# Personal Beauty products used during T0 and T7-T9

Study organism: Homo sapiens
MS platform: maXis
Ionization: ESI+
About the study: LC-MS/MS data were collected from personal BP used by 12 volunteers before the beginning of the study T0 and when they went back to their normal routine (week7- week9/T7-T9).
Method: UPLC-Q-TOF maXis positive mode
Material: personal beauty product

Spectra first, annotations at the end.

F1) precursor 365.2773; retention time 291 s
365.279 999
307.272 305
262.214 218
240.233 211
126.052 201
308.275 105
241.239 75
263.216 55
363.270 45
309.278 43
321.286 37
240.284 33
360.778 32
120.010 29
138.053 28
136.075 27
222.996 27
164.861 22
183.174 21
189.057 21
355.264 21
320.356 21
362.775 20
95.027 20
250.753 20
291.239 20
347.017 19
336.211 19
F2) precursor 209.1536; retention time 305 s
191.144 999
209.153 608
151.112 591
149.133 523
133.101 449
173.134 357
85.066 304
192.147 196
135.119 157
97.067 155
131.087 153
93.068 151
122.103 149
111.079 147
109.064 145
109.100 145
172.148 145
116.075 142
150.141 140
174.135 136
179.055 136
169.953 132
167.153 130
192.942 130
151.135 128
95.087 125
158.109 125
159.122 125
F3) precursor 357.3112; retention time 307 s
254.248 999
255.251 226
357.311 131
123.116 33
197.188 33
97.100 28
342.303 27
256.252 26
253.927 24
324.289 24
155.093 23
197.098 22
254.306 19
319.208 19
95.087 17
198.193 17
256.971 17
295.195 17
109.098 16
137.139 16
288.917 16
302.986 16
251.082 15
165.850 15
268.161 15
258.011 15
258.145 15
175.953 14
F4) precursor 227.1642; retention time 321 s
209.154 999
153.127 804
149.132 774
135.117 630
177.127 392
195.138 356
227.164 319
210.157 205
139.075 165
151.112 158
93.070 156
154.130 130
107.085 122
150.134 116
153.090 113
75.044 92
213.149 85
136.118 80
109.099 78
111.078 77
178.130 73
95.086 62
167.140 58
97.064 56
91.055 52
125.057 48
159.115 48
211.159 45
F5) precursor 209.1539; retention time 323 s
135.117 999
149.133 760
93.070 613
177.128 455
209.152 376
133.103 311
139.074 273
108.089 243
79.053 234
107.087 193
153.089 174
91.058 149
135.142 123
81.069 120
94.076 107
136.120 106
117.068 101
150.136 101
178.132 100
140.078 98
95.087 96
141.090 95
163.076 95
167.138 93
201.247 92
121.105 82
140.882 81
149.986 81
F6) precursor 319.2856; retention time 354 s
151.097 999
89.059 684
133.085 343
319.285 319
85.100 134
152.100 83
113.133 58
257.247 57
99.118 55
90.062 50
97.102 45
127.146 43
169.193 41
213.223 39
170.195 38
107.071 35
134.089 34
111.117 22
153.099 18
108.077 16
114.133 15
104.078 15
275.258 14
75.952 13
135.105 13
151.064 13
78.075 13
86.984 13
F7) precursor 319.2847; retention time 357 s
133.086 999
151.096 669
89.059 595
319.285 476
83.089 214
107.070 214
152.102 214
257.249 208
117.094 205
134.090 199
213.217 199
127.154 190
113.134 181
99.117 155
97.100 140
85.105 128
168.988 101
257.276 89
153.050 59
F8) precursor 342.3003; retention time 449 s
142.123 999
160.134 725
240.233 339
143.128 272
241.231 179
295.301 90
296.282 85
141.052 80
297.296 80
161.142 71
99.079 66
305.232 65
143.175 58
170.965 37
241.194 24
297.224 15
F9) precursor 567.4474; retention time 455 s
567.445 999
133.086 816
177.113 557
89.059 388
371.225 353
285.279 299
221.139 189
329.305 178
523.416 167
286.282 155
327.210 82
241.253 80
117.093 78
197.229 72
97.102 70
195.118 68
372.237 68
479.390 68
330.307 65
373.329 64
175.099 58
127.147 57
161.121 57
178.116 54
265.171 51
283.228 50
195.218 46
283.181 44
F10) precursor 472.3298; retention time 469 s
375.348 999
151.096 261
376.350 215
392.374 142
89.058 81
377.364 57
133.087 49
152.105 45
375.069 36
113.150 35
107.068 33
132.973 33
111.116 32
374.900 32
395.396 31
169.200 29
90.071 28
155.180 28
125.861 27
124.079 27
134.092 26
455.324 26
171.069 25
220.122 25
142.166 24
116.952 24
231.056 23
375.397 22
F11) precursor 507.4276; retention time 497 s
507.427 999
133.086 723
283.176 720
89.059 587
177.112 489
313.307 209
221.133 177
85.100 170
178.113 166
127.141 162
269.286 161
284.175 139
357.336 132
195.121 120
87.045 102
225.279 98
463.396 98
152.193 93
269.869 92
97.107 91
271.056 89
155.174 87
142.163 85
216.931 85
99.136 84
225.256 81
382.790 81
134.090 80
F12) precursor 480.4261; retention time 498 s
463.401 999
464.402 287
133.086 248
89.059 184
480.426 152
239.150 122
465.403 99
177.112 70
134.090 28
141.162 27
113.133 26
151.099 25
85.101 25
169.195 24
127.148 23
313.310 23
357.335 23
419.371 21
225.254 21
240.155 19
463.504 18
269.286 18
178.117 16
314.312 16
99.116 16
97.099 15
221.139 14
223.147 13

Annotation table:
F1 (365.2773): Lauramidopropyl betaine, CCCCCCCCCCCC(=O)NCCC[N+](C)(C)CC(=O)[O-] or a close isomer (C19H38N2O3, [M+Na]+). Confidence 0.92.
Possible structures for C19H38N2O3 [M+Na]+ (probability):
- Lauramidopropyl betaine, CCCCCCCCCCCC(=O)NCCC[N+](C)(C)CC(=O)[O-]: 92%
- other: 8%
F2 (209.1536): Composition C13H21O2+; not identified further. Confidence 0.99.
F3 (357.3112): Likely formula C20H40N2O3 ([M+H]+, ion C20H41N2O3+). Likely class: Carboxylic acids and derivatives. Confidence 0.93.
Possible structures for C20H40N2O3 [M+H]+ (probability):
- carboxymethyl-dimethyl-[3-(tridecanoylamino)propyl]azanium, CCCCCCCCCCCCC(=O)NCCC[N+](C)(C)CC(=O)[O-]: 29%
- carboxymethyl-[4-(dodecylamino)-4-oxobutyl]-dimethylazanium, CCCCCCCCCCCCNC(=O)CCC[N+](C)(C)CC(=O)[O-]: 4%
- other: 67%
F4 (227.1642): Composition C13H23O3+; not identified further.
F5 (209.1539): Composition C13H21O2+; not identified further. Confidence 1.00.
F6 (319.2856): Composition C18H39O4+; not identified further. Likely class: Organooxygen compounds.
F7 (319.2847): Composition C18H39O4+; not identified further. This ion alone may not settle the call.
F8 (342.3003): Composition C20H40NO3+; not identified further.
Possible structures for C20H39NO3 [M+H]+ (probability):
- 8-(dodecanoylamino)octanoic acid, CCCCCCCCCCCC(=O)NCCCCCCCC(=O)O: 30%
- 3-[(dodecanoylamino)methyl]-5-methylhexanoic acid, CCCCCCCCCCCC(=O)NCC(CC(=O)O)CC(C)C: 5%
- other: 65%
F9 (567.4474): Likely formula C30H62O9 ([M+H]+, ion C30H63O9+). Likely class: Organooxygen compounds. Confidence 0.93.
Possible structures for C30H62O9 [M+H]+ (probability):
- CCCCCCCCCCCCCCOCCOCCOCCOCCOCCOCCOCCOCCO: 49%
- other: 51%
F10 (472.3298): Composition C22H50NO7S+; not identified further. This ion alone may not settle the call.
F11 (507.4276): Likely formula C28H58O7 ([M+H]+, ion C28H59O7+).
Possible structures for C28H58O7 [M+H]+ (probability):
- CCCCCCCCCCCCCCCCOCCOCCOCCOCCOCCOCCO: 38%
- other: 62%
F12 (480.4261): Likely formula C26H54O6 ([M+NH4]+, ion C26H58NO6+). Likely class: Organooxygen compounds. Confidence 0.96.
Possible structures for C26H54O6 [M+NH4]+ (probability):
- 2-[2-[2-[2-(2-hexadecoxyethoxy)ethoxy]ethoxy]ethoxy]ethanol, CCCCCCCCCCCCCCCCOCCOCCOCCOCCOCCO: 46%
- other: 54%
